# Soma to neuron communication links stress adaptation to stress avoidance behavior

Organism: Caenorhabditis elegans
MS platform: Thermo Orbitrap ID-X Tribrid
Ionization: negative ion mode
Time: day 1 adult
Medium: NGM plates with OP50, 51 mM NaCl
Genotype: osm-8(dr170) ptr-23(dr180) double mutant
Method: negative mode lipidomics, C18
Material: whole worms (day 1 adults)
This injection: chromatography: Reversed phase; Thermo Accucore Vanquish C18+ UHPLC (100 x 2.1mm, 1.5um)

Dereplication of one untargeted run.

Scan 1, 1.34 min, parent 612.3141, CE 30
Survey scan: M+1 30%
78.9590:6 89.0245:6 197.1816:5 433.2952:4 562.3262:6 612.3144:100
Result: Not annotated.

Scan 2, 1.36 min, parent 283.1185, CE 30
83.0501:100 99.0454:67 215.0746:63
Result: Composition C14H19O6-; not identified further. Estimated probability 0.90.
Assigned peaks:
83.0501: C5H7O-
99.0454: C5H7O2-

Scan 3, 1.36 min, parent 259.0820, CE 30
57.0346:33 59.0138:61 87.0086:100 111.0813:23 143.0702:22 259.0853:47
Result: Composition C11H15O7-; not identified further. Estimated probability 0.99.
Assigned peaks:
57.0346: C3H5O-
59.0138: C2H3O2-
87.0086: C3H3O3-
111.0813: C7H11O-
259.0853: C11H15O7- precursor

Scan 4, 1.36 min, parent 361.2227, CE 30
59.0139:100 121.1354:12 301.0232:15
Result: Composition C18H33O7-; not identified further. Estimated probability 0.96.
Assigned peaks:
59.0139: C2H3O2-

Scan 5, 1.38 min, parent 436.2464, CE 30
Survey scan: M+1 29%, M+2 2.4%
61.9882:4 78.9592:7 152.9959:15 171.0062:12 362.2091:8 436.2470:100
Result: Tentative composition C20H39NO7P-. Estimated probability 0.73.
Assigned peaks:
78.9592: O3P-
152.9959: C3H6O5P-
171.0062: C3H8O6P-
362.2091: C17H33NO5P- (loss of C3H6O2)
436.2470: C20H39NO7P- precursor

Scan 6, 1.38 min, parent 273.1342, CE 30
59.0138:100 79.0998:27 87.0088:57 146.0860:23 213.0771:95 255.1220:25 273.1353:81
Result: Composition C13H21O6-; not identified further. Estimated probability 0.99.
Assigned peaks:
59.0138: C2H3O2-
87.0088: C3H3O3-
213.0771: C10H13O5- (loss of C3H8O)
273.1353: C13H21O6- precursor

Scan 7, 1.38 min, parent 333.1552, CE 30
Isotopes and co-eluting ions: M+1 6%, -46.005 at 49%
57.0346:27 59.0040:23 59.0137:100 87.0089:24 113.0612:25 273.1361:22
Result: Composition C15H25O8-; not identified further. Estimated probability 0.98.
Assigned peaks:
57.0346: C3H5O-
59.0137: C2H3O2-
87.0089: C3H3O3-
113.0612: C6H9O2-

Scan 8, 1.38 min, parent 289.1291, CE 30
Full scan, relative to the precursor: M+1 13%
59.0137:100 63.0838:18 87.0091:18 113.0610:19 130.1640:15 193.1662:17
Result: Composition C13H21O7-; not identified further. Estimated probability 0.98.
Assigned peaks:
59.0137: C2H3O2-
87.0091: C3H3O3-
113.0610: C6H9O2-

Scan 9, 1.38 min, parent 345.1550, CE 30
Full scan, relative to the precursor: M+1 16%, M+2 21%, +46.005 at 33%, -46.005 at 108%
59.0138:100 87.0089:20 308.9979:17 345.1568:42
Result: Composition C16H25O8-; not identified further. Estimated probability 0.91.
Assigned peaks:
59.0138: C2H3O2-
87.0089: C3H3O3-
345.1568: C16H25O8- precursor

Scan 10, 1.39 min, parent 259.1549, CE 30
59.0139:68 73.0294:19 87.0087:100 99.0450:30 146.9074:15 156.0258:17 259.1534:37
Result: Composition C13H23O5-; not identified further. Estimated probability 1.00.
Assigned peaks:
59.0139: C2H3O2-
73.0294: C3H5O2-
87.0087: C3H3O3-
99.0450: C5H7O2-
259.1534: C13H23O5- precursor

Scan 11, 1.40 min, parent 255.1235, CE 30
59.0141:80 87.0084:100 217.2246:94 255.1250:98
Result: Composition C13H19O5-; not identified further. Estimated probability 1.00.
Assigned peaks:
59.0141: C2H3O2-
87.0084: C3H3O3-
255.1250: C13H19O5- precursor

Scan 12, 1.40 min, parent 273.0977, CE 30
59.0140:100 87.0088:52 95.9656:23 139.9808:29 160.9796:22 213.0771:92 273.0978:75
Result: Composition C12H17O7-; not identified further. Estimated probability 0.99.
Assigned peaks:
59.0140: C2H3O2-
87.0088: C3H3O3-
213.0771: C10H13O5- (loss of C2H4O2)
273.0978: C12H17O7- precursor

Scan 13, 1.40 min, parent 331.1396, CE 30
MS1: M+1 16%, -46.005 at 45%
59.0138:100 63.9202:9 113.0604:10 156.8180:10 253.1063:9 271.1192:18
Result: Composition C15H23O8-; not identified further. Estimated probability 0.99.
Assigned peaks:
59.0138: C2H3O2-
113.0604: C6H9O2-
271.1192: C13H19O6- (loss of C2H4O2)

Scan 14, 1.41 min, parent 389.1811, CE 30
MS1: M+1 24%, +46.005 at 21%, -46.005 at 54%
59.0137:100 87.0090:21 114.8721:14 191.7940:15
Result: Composition C18H29O9-; not identified further. Estimated probability 0.96.
Assigned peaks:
59.0137: C2H3O2-
87.0090: C3H3O3-

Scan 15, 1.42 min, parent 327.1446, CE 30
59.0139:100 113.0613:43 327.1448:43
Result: Composition C16H23O7-; not identified further. This ion alone may not settle the call. Estimated probability 0.95.
Assigned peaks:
59.0139: C2H3O2-
113.0613: C6H9O2-
327.1448: C16H23O7- precursor

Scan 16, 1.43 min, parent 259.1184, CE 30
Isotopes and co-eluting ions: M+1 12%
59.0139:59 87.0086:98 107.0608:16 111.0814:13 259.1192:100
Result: Composition C12H19O6-; not identified further. Estimated probability 0.97.
Structure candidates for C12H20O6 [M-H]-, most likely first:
0.17 8-[(2S,4S)-2,4-dihydroxy-3-oxooxolan-2-yl]octanoic acid, O=C(O)CCCCCCCC1(O)OCC(O)C1=O
0.03 2-heptan-3-yl-1,3-dioxolane-4,5-dicarboxylic acid, CCCCC(CC)C1OC(C(=O)O)C(C(=O)O)O1
0.80 none of these
Assigned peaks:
59.0139: C2H3O2-
87.0086: C3H3O3-
111.0814: C7H11O-
259.1192: C12H19O6- precursor

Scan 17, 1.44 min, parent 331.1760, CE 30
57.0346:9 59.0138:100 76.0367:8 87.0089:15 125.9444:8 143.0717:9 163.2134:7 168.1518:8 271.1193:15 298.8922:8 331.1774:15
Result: Composition C16H27O7-; not identified further. Estimated probability 0.98.
Assigned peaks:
57.0346: C3H5O-
59.0138: C2H3O2-
87.0089: C3H3O3-
143.0717: C7H11O3-
271.1193: C13H19O6- (loss of C3H8O)
331.1774: C16H27O7- precursor

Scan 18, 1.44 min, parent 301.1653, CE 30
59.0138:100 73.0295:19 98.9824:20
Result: Composition C15H25O6-; not identified further. Estimated probability 0.94.
Assigned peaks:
59.0138: C2H3O2-
73.0295: C3H5O2-

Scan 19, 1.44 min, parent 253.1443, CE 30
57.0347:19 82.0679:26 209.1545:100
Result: Likely formula C14H22O4 ([M-H]-, ion C14H21O4-). Estimated probability 0.95.
Structure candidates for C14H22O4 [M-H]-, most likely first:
0.32 C=C1C(=O)OC(CCCCCCCC)C1C(=O)O
0.68 none of these
Assigned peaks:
57.0347: C3H5O-
209.1545: C13H21O2- (loss of CO2)

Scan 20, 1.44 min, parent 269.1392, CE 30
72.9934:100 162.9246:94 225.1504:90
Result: Composition C14H21O5-; not identified further. Estimated probability 0.90.
Assigned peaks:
72.9934: C2HO3-
225.1504: C13H21O3- (loss of CO2)

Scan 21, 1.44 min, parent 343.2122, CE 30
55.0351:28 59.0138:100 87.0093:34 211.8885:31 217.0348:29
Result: Composition C18H31O6-; not identified further. Estimated probability 0.96.
Assigned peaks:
59.0138: C2H3O2-
87.0093: C3H3O3-

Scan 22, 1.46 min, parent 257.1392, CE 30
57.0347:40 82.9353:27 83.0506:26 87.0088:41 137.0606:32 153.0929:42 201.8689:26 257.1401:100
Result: Composition C13H21O5-; not identified further. Estimated probability 0.97.
Assigned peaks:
57.0347: C3H5O-
83.0506: C5H7O-
87.0088: C3H3O3-
137.0606: C8H9O2-
153.0929: C9H13O2-
257.1401: C13H21O5- precursor
